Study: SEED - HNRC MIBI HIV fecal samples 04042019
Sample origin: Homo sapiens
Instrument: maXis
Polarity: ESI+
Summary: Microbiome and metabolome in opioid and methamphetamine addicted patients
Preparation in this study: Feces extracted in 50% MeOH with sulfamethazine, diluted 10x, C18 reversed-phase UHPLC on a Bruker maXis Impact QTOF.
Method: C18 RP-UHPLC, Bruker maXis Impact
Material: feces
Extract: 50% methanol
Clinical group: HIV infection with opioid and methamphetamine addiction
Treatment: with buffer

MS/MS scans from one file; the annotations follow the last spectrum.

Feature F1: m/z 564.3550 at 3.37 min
tall at m/z 89.061 [C4H9O2+]; 133.086 [C6H13O3+]; 177.112 [C8H17O4+].
medium at m/z 86.099; 120.083; 129.104; 178.114; 547.328; 548.341.
short at m/z 136.075.
Feature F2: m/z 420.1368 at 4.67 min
tall at m/z 127.036; 277.083; 295.093; 420.136 [C20H20F2N3O5+ precursor].
medium at m/z 128.040; 249.087; 278.086; 296.095; 377.132 [C19H19F2N2O4+ loss of HNCO].
short at m/z 233.094.
Feature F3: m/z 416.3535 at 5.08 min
tall at m/z 416.353 [C27H46NO2+ precursor].
medium at m/z 147.119 [C11H15+]; 161.134 [C12H17+]; 255.212 [C19H27+ loss of C8H19NO2]; 273.222 [C19H29O+ loss of C8H17NO]; 398.343 [C27H44NO+ loss of H2O]; 399.346.
short at m/z 126.129 [C8H16N+]; 162.137; 274.227.
Feature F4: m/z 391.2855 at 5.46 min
tall at m/z 147.117 [C11H15+]; 161.134 [C12H17+]; 199.149 [C15H19+ loss of C9H20O4]; 201.166 [C15H21+ loss of C9H18O4]; 213.167 [C16H21+ loss of C8H18O4]; 215.181 [C16H23+ loss of C8H16O4]; 309.259 [C23H33+ loss of CH6O4]; 327.270 [C23H35O+ loss of CH2O2 + H2O]; 337.251; 355.264 [C24H35O2+ loss of 2 H2O].
Feature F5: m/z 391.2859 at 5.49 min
tall at m/z 147.120; 159.118 [C12H15+]; 161.135 [C12H17+]; 199.149 [C15H19+ loss of C9H20O4]; 201.164 [C15H21+ loss of C9H18O4]; 215.180 [C16H23+ loss of C8H16O4]; 309.259 [C23H33+ loss of CH6O4]; 327.268 [C23H35O+ loss of CH2O2 + H2O]; 337.253 [C24H33O+ loss of 3 H2O]; 355.263 [C24H35O2+ loss of 2 H2O].
Feature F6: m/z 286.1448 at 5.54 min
tall at m/z 135.046 [C8H7O2+ loss of C9H13NO]; 201.056 [C12H9O3+ from *C(=O)C=CC=Cc1ccc2c(c1)OCO2].
medium at m/z 115.056 [C9H7+ loss of C8H13NO3]; 143.051 [C10H7O+ loss of C7H13NO2]; 159.045 [C10H7O2+ loss of C7H13NO]; 171.046 [C11H7O2+ loss of C6H13NO]; 173.061 [C11H9O2+ from *C=CC=Cc1ccc2c(c1)OCO2]; 202.060; 286.144 [C17H20NO3+ precursor].
short at m/z 144.054.
Feature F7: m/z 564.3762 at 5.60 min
tall at m/z 89.061 [C4H9O2+]; 133.087 [C6H13O3+]; 177.129 [C12H17O+]; 221.157 [C14H21O2+]; 437.268.
medium at m/z 121.065 [C8H9O+]; 149.097 [C10H13O+]; 164.921; 165.093 [C10H13O2+]; 178.130.
Feature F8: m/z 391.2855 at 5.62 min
tall at m/z 145.103 [C11H13+]; 309.258 [C23H33+ loss of CH6O4]; 337.253 [C24H33O+ loss of 3 H2O]; 355.264 [C24H35O2+ loss of 2 H2O].
medium at m/z 149.134 [C11H17+]; 159.118 [C12H15+]; 199.150 [C15H19+ loss of C9H20O4]; 213.165 [C16H21+ loss of C8H18O4]; 215.181 [C16H23+ loss of C8H16O4]; 310.261.
Feature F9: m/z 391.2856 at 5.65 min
tall at m/z 145.102 [C11H13+]; 149.134 [C11H17+]; 199.150 [C15H19+ loss of C9H20O4]; 213.166 [C16H21+ loss of C8H18O4]; 309.259 [C23H33+ loss of CH6O4]; 355.264 [C24H35O2+ loss of 2 H2O].
medium at m/z 147.118 [C11H15+]; 201.165 [C15H21+ loss of C9H18O4]; 215.181 [C16H23+ loss of C8H16O4]; 310.262.
Feature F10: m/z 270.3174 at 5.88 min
tall at m/z 186.223 [C12H28N+ loss of C6H12]; 270.317 [C18H40N+ precursor].
medium at m/z 102.129 [C6H16N+ loss of C12H24]; 187.227.
short at m/z 158.191 [C10H24N+ loss of C8H16]; 184.208 [C12H26N+ loss of C6H14].
Feature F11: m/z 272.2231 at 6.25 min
tall at m/z 90.057 [C3H8NO2+ loss of C12H22O].
medium at m/z 81.072 [C6H9+ loss of C9H21NO3]; 95.087 [C7H11+ loss of C8H19NO3]; 109.103 [C8H13+ loss of C7H17NO3].
short at m/z 67.056; 71.088; 83.088 [C6H11+ loss of C9H19NO3]; 85.103 [C6H13+ loss of C9H17NO3]; 123.118 [C9H15+ loss of C6H15NO3]; 183.176 [C12H23O+ loss of C3H7NO2].
Feature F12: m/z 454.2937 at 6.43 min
tall at m/z 313.275 [C19H37O3+ loss of C2H8NO4P]; 314.279.
medium at m/z 95.088; 282.281 [C18H36NO+ loss of C3H9O6P]; 283.283.
short at m/z 85.103; 121.065; 155.011 [C3H8O5P+]; 239.238; 315.282.
Feature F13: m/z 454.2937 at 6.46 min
tall at m/z 313.275 [C19H37O3+ loss of C2H8NO4P].
medium at m/z 282.280 [C18H36NO+ loss of C3H9O6P]; 283.286; 314.278.
short at m/z 95.087; 121.066; 155.011 [C3H8O5P+]; 173.022; 257.248; 315.282.
Feature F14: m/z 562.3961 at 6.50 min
tall at m/z 89.061 [C4H9O2+]; 121.067; 133.087 [C6H13O3+]; 165.092 [C10H13O2+]; 177.112 [C8H17O4+]; 219.177 [C15H23O+]; 263.201 [C17H27O2+]; 390.235; 447.268; 522.307.
Feature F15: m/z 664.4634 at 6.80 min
tall at m/z 89.061 [C4H9O2+]; 133.087 [C6H13O3+]; 165.093 [C10H13O2+]; 177.113 [C8H17O4+]; 233.192 [C16H25O+]; 277.217 [C18H29O2+]; 647.436 [C34H63O11+ loss of NH3]; 664.464 [C34H66NO11+ precursor].
medium at m/z 121.066 [C8H9O+]; 147.082 [C10H11O+].
Feature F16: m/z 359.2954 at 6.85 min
tall at m/z 93.072 [C7H9+]; 95.087 [C7H11+]; 107.087 [C8H11+]; 109.103 [C8H13+]; 121.102 [C9H13+]; 135.118 [C10H15+]; 149.133 [C11H17+]; 163.149 [C12H19+ loss of C12H20O2]; 195.140 [C12H19O2+ loss of C12H20]; 359.294 [C24H39O2+ precursor].
Feature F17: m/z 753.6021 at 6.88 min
tall at m/z 359.295 [C24H39O2+]; 360.299.
medium at m/z 149.133 [C11H17+]; 163.149 [C12H19+]; 177.165 [C13H21+]; 195.139 [C12H19O2+]; 249.186 [C16H25O2+]; 263.202 [C17H27O2+]; 323.274 [C24H35+]; 341.285 [C24H37O+].
Feature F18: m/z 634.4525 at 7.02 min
tall at m/z 89.062 [C4H9O2+]; 133.087 [C6H13O3+]; 165.092 [C10H13O2+]; 177.115 [C8H17O4+]; 247.207 [C17H27O+]; 291.233 [C19H31O2+]; 617.426 [C33H61O10+ loss of NH3].
medium at m/z 121.066 [C8H9O+]; 147.082 [C10H11O+]; 634.450 [C33H64NO10+ precursor].
Feature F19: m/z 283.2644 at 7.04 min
tall at m/z 69.072; 83.087 [C6H11+]; 93.072 [C7H9+ loss of C11H26O2]; 95.087 [C7H11+ loss of C11H24O2]; 97.066 [C6H9O+ loss of C12H26O]; 97.102 [C7H13+ loss of C11H22O2]; 107.087 [C8H11+ loss of C10H24O2]; 121.102 [C9H13+ loss of C9H22O2]; 135.118 [C10H15+ loss of C8H20O2]; 149.133 [C11H17+ loss of C7H18O2].
Feature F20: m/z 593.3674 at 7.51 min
tall at m/z 141.071 [C11H9+]; 593.369 [C31H54NaO9+ precursor].
medium at m/z 142.072; 590.461.
short at m/z 591.465.

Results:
F1 (564.3550): The ion is C24H54NO13+. Class: Organooxygen compounds. Estimated probability 1.00.
F2 (420.1368): Best structure, with high confidence: Dolutegravir, CC1CCOC2Cn3cc(C(=O)NCc4ccc(F)cc4F)c(=O)c(O)c3C(=O)N12 (C20H19F2N3O5, [M+H]+). Class: Pyridines and derivatives. Estimated probability 0.97.
Chance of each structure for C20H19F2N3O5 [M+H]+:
  Dolutegravir, CC1CCOC2Cn3cc(C(=O)NCc4ccc(F)cc4F)c(=O)c(O)c3C(=O)N12, p=97%
  other, p=3%
F3 (416.3535): Formula C27H45NO2, ion [M+H]+. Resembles Tomatidine (CC1CCC2(NC1)OC1CC3C4CCC5CC(O)CCC5(C)C4CCC3(C)C1C2C) but not peak for peak; possibly an isomer.
F4 (391.2855): [M+H]+ of 12-Ketolithocholic acid (C24H38O4); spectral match. CC(CCC(=O)O)C1CCC2C3CCC4CC(O)CCC4(C)C3CC(=O)C12C
F5 (391.2859): Likely formula C24H38O4 ([M+H]+, ion C24H39O4+). Estimated probability 0.77.
Chance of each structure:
  CC(CCC(=O)O)C1CCC2C3CC(=O)C4CC(O)CCC4(C)C3CCC12C as [M+H]+, p=16%
  3beta,7beta-Dihydroxychol-5-en-24-oic Acid, CC(CCC(=O)O)C1CCC2C3C(O)C=C4CC(O)CCC4(C)C3CCC12C as [M+H]+, p=6%
  Muricholic acid, CC(CCC(=O)O)C1CCC2C3C(O)C(O)C4CC(O)CCC4(C)C3CCC12C as [M+H-H2O]+, p=4%
  12alpha-hydroxy-3-oxo-5beta-cholan-24-oate, CC(CCC(=O)O)C1CCC2C3CCC4CC(=O)CCC4(C)C3CC(O)C12C as [M+H]+, p=4%
  other, p=70%
F6 (286.1448): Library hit: Piperine; C17H19NO3; [M+H]+; O=C(C=CC=Cc1ccc2c(c1)OCO2)N1CCCCC1.
F7 (564.3762): The ion is C28H54NO10+. Estimated probability 0.98.
F8 (391.2855): Putatively 12-Ketolithocholic acid (C24H38O4, [M+H]+): CC(CCC(=O)O)C1CCC2C3CCC4CC(O)CCC4(C)C3CC(=O)C12C
F9 (391.2856): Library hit: 12-Ketolithocholic acid; C24H38O4; [M+H]+; CC(CCC(=O)O)C1CCC2C3CCC4CC(O)CCC4(C)C3CC(=O)C12C. (Steroids and steroid derivatives)
F10 (270.3174): The ion is C18H40N+. Class: Organonitrogen compounds.
F11 (272.2231): C15H29NO3, [M+H]+, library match (level 2). SMILES CCCCCCCCCCCC(=O)NC(C)C(=O)O Could also be N-Dodecanoyl-N-methylglycine.
F12 (454.2937): Level 3: LPE 16:0 | C21H44NO7P | [M+H]+. Branching and the place of the chain on the backbone are not determined.
F13 (454.2937): [M+H]+ of LPE 16:0, C21H44NO7P (rule-based lipid annotation).
F14 (562.3961): Likely formula C29H52O9 ([M+NH4]+, ion C29H56NO9+). Class: Benzene and substituted derivatives.
F15 (664.4634): Likely formula C34H62O11 ([M+NH4]+, ion C34H66NO11+). Estimated probability 0.95.
Chance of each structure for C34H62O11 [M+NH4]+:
  Oxtoxynol-10, CC(C)(C)CC(C)(C)c1ccc(OCCOCCOCCOCCOCCOCCOCCOCCOCCOCCO)cc1, p=48%
  CCCCCCCCc1ccc(OCCOCCOCCOCCOCCOCCOCCOCCOCCOCCO)cc1, p=10%
  other, p=42%
F16 (359.2954): The ion is C24H39O2+. Class: Steroids and steroid derivatives. Estimated probability 1.00.
F17 (753.6021): The ion is C48H81O6+. Estimated probability 1.00.
F18 (634.4525): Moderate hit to Nonoxynol-9, CCCCCCCCCc1ccc(OCCOCCOCCOCCOCCOCCOCCOCCOCCO)cc1; C33H60O10 as [M+NH4]+. The formula is firmer than the structure.
F19 (283.2644): The ion is C18H35O2+. Class: Fatty Acyls.
F20 (593.3674): Likely formula C31H54O9 ([M+Na]+, ion C31H54NaO9+). Another ion of the same compound would help confirm this.
